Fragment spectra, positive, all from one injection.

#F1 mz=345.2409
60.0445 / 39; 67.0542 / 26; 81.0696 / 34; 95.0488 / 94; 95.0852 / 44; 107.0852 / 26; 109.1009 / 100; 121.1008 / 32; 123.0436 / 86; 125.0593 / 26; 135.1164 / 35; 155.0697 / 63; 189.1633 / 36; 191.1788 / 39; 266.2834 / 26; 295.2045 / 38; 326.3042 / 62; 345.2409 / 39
The ion is C22H33O3+. (p = 1.00). Retention time: 7.3 min.
Peak formulas, by exact mass: 67.0542: C5H7+; 81.0696: C6H9+; 95.0488: C6H7O+; 95.0852: C7H11+; 107.0852: C8H11+; 109.1009: C8H13+; 123.0436: C7H7O2+; 125.0593: C7H9O2+; 135.1164: C10H15+; 155.0697: C8H11O3+; 189.1633: C14H21+; 191.1788: C14H23+; 295.2045: C21H27O+ loss of CH6O2; 345.2409: C22H33O3+ (precursor)
Possible structures for C22H32O3 [M+H]+ (probability): Tricycloalternarene 5b, COC1CCC2=C(CC3C(C(C)=CCC=C(C)C)CCC3(C)O2)C1=O (0.08); Tricycloalternarene 5a, COC1CCC(=O)C2=C1OC1(C)CCC(C(C)=CCC=C(C)C)C1C2 (0.06); none of these (0.86)

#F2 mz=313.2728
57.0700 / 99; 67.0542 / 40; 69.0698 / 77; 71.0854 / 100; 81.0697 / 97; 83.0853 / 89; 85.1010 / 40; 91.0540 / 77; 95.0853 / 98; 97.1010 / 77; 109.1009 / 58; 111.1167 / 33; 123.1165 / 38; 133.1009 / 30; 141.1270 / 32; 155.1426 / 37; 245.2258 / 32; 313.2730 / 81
The ion is C19H37O3+. (p = 1.00). Retention time: 7.1 min.
Peak formulas, by exact mass: 57.0700: C4H9+; 67.0542: C5H7+; 69.0698: C5H9+; 71.0854: C5H11+; 81.0697: C6H9+; 83.0853: C6H11+; 85.1010: C6H13+; 91.0540: C7H7+; 95.0853: C7H11+; 97.1010: C7H13+; 109.1009: C8H13+; 111.1167: C8H15+; 123.1165: C9H15+; 133.1009: C10H13+; 141.1270: C9H17O+; 155.1426: C10H19O+; 245.2258: C18H29+ loss of CH8O3; 313.2730: C19H37O3+ (precursor)

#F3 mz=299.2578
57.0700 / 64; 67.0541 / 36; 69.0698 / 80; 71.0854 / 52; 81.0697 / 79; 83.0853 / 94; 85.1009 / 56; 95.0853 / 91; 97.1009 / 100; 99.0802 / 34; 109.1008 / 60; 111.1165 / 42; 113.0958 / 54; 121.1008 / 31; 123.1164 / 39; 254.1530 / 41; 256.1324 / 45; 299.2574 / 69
The ion is C18H35O3+. (p = 1.00). Retention time: 7.3 min.
Peak formulas, by exact mass: 57.0700: C4H9+; 67.0541: C5H7+; 69.0698: C5H9+; 71.0854: C5H11+; 81.0697: C6H9+; 83.0853: C6H11+; 85.1009: C6H13+; 95.0853: C7H11+; 97.1009: C7H13+; 99.0802: C6H11O+; 109.1008: C8H13+; 111.1165: C8H15+; 113.0958: C7H13O+; 123.1164: C9H15+; 299.2574: C18H35O3+ (precursor)

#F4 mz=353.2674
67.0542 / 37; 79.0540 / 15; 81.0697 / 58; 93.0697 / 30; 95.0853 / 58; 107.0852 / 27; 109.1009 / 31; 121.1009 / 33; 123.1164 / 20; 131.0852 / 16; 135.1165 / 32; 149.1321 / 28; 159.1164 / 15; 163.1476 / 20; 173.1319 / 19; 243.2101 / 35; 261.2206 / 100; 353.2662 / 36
Lipid MG 18:3 (C21H36O4, [M+H]+); chains and positions are not fixed. (p = 0.93). Retention time: 7.1 min.
Peak formulas, by exact mass: 67.0542: C5H7+; 79.0540: C6H7+; 81.0697: C6H9+; 93.0697: C7H9+; 95.0853: C7H11+; 107.0852: C8H11+; 109.1009: C8H13+; 123.1164: C9H15+; 131.0852: C10H11+; 135.1165: C10H15+; 149.1321: C11H17+; 159.1164: C12H15+; 163.1476: C12H19+; 173.1319: C13H17+; 243.2101: C18H27+; 261.2206: C18H29O+ loss of C3H8O3; 353.2662: C21H37O4+ (precursor)

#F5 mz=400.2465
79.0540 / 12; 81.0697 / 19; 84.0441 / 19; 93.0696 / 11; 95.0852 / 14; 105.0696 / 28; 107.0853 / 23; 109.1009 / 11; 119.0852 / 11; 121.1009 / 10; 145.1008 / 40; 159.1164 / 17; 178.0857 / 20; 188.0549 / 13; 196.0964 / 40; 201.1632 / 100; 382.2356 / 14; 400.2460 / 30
Formula C24H33NO4, ion [M+H]+. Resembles Altersetin (CC=CC=CC1C=CC2CC(C)CCC2C1(C)C(O)=C1C(=O)C(C(C)O)N=C1O) but not peak for peak; possibly an isomer. Alternative with the same formula: CC=CC=CC1C=CC2CC(C)CCC2C1(C)C(=O)c1c(O)[nH]c(C(C)O)c1O. Retention time: 7.2 min.
Peak formulas, by exact mass: 79.0540: C6H7+; 81.0697: C6H9+; 84.0441: C4H6NO+; 93.0696: C7H9+; 95.0852: C7H11+; 105.0696: C8H9+; 107.0853: C8H11+; 109.1009: C8H13+; 119.0852: C9H11+; 145.1008: C11H13+; 159.1164: C12H15+; 178.0857: C10H12NO2+; 196.0964: C10H14NO3+; 201.1632: C15H21+; 382.2356: C24H32NO3+ loss of H2O; 400.2460: C24H34NO4+ (precursor)

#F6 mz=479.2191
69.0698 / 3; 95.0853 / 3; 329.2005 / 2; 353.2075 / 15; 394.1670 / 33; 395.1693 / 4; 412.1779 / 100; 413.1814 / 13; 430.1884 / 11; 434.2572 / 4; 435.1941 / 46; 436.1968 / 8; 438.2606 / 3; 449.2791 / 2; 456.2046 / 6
No confident match or formula. Retention time: 7.3 min.

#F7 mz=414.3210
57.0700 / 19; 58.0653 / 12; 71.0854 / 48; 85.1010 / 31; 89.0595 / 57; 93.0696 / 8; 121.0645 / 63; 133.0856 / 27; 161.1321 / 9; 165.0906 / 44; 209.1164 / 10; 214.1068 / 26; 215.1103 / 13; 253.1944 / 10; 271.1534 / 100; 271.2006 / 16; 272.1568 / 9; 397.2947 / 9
The ion is C23H44NO5+. (p = 0.99). Retention time: 7.1 min.
Peak formulas, by exact mass: 57.0700: C4H9+; 71.0854: C5H11+; 85.1010: C6H13+; 93.0696: C7H9+; 121.0645: C8H9O+; 161.1321: C12H17+; 165.0906: C10H13O2+; 209.1164: C12H17O3+; 214.1068: C10H16NO4+; 271.1534: C14H23O5+; 397.2947: C23H41O5+ loss of NH3

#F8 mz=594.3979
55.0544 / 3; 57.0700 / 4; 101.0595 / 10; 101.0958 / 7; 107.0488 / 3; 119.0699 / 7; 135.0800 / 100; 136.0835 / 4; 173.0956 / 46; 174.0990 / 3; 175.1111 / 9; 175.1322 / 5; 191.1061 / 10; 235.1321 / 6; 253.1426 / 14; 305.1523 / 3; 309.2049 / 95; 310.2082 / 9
C33H56NO8+; most likely C33H52O8 as [M+NH4]+. No structure assigned. (p = 0.99). Retention time: 7.1 min.
Peak formulas, by exact mass: 101.0595: C5H9O2+; 101.0958: C6H13O+; 119.0699: C5H11O3+; 135.0800: C9H11O+; 173.0956: C12H13O+; 175.1111: C12H15O+; 175.1322: C9H19O3+; 191.1061: C12H15O2+; 235.1321: C14H19O3+; 253.1426: C14H21O4+; 309.2049: C18H29O4+
Possible structures for C33H52O8 [M+NH4]+ (probability): CCCCOCCOCC(O)COc1ccc(C(C)(C)c2ccc(OCC(O)COCCOCCCC)cc2)cc1 (in silico) (0.21); none of these (0.79)

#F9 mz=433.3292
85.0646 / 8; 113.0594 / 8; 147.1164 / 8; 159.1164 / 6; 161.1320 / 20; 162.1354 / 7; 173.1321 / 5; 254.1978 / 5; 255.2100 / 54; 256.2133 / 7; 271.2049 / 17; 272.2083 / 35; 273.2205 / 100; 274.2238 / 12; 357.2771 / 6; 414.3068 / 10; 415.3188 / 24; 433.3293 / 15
C27H45O4+; most likely C27H44O4 as [M+H]+. No structure assigned. (p = 0.95). Retention time: 7.2 min.
Peak formulas, by exact mass: 85.0646: C5H9O+; 113.0594: C6H9O2+; 147.1164: C11H15+; 159.1164: C12H15+; 161.1320: C12H17+; 173.1321: C13H17+; 255.2100: C19H27+; 271.2049: C19H27O+; 273.2205: C19H29O+; 357.2771: C24H37O2+ loss of C3H8O2; 415.3188: C27H43O3+ loss of H2O; 433.3293: C27H45O4+ (precursor)

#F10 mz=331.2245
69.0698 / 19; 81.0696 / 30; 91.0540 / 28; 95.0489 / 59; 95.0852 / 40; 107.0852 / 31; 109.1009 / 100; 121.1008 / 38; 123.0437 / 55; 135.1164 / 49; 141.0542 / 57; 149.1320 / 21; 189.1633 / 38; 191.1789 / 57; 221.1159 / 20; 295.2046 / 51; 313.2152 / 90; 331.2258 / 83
C21H31O3+; most likely C21H30O3 as [M+H]+. No structure assigned. (p = 0.89). Retention time: 7.2 min.
Peak formulas, by exact mass: 69.0698: C5H9+; 81.0696: C6H9+; 91.0540: C7H7+; 95.0489: C6H7O+; 95.0852: C7H11+; 107.0852: C8H11+; 109.1009: C8H13+; 123.0437: C7H7O2+; 135.1164: C10H15+; 141.0542: C7H9O3+; 149.1320: C11H17+; 189.1633: C14H21+; 191.1789: C14H23+; 221.1159: C13H17O3+; 295.2046: C21H27O+ loss of 2 H2O; 313.2152: C21H29O2+ loss of H2O; 331.2258: C21H31O3+ (precursor)

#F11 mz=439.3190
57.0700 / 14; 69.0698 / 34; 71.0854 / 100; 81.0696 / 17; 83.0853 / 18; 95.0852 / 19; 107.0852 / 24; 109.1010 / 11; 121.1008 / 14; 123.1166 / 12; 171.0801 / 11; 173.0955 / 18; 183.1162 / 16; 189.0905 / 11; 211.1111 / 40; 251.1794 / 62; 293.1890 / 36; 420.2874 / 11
Precursor ion composition C29H43O3+; no structure assigned. Retention time: 7.2 min.
Peak formulas, by exact mass: 57.0700: C4H9+; 69.0698: C5H9+; 71.0854: C5H11+; 81.0696: C6H9+; 83.0853: C6H11+; 95.0852: C7H11+; 107.0852: C8H11+; 109.1010: C8H13+; 123.1166: C9H15+; 171.0801: C12H11O+; 173.0955: C12H13O+; 183.1162: C14H15+; 189.0905: C12H13O2+; 211.1111: C15H15O+; 251.1794: C19H23+; 293.1890: C21H25O+

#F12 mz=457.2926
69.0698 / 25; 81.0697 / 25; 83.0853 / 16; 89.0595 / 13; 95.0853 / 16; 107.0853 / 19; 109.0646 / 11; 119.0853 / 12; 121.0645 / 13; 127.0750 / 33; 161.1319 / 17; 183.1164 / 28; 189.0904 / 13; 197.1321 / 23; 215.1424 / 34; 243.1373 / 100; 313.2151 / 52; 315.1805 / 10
The ion is C28H41O5+. (p = 0.99). Retention time: 7.3 min.
Peak formulas, by exact mass: 69.0698: C5H9+; 81.0697: C6H9+; 83.0853: C6H11+; 95.0853: C7H11+; 107.0853: C8H11+; 109.0646: C7H9O+; 119.0853: C9H11+; 121.0645: C8H9O+; 127.0750: C7H11O2+; 161.1319: C12H17+; 183.1164: C14H15+; 189.0904: C12H13O2+; 197.1321: C15H17+; 215.1424: C15H19O+; 243.1373: C16H19O2+; 313.2151: C21H29O2+

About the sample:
Sample origin: Alternaria
Instrument: Q Exactive
Sample: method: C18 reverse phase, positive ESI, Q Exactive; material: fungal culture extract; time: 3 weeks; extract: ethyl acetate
Dataset: Chemical and Genetic Fungal Diversity
